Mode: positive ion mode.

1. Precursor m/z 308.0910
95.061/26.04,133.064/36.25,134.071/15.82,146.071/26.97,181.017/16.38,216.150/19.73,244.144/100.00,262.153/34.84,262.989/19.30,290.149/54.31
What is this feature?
No annotation. Elutes at 2.7 min.

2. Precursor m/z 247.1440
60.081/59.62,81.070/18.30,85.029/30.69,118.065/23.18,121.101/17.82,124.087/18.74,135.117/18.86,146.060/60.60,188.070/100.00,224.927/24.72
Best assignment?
Ion formula C14H19N2O2+; adduct and structure open. Confidence 1.00. Elutes at 2.0 min.
Fragment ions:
  60.081 C3H10N+
  81.070 C6H9+
  85.029 C4H5O2+
  118.065 C8H8N+
  121.101 C9H13+
  135.117 C10H15+
  146.060 C9H8NO+
  188.070 C11H10NO2+ (loss of C3H9N)

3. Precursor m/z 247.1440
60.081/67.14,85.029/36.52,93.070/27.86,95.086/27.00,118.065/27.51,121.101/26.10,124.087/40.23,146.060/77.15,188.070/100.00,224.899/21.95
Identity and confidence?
Ion formula C14H19N2O2+; adduct and structure open. Confidence 1.00. Elutes at 2.0 min.
Fragment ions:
  60.081 C3H10N+
  85.029 C4H5O2+
  93.070 C7H9+
  95.086 C7H11+
  118.065 C8H8N+
  121.101 C9H13+
  146.060 C9H8NO+
  188.070 C11H10NO2+ (loss of C3H9N)

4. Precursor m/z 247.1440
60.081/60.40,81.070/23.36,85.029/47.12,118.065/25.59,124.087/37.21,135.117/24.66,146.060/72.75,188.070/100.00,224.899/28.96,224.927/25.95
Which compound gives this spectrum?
Ion formula C14H19N2O2+; adduct and structure open. Confidence 1.00. Elutes at 2.1 min.
Fragment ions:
  60.081 C3H10N+
  81.070 C6H9+
  85.029 C4H5O2+
  118.065 C8H8N+
  135.117 C10H15+
  146.060 C9H8NO+
  188.070 C11H10NO2+ (loss of C3H9N)

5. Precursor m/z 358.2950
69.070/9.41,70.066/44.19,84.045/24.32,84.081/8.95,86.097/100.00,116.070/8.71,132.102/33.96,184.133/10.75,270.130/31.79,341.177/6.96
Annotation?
Ion formula C20H40NO4+; adduct and structure open. Class: Carboxylic acids and derivatives. Confidence 0.91. Elutes at 2.7 min.
Fragment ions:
  69.070 C5H9+
  70.066 C4H8N+
  84.045 C4H6NO+
  84.081 C5H10N+
  86.097 C5H12N+
  116.070 C5H10NO2+
  132.102 C6H14NO2+
  184.133 C10H18NO2+

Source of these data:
Organism or sample type: Papio
Acquired on: Q Exactive
Preparation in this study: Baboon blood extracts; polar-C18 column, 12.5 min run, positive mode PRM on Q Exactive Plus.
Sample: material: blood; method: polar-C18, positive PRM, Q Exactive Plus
Project: Massive UTEP BB Pos PRM 04192019
MassIVE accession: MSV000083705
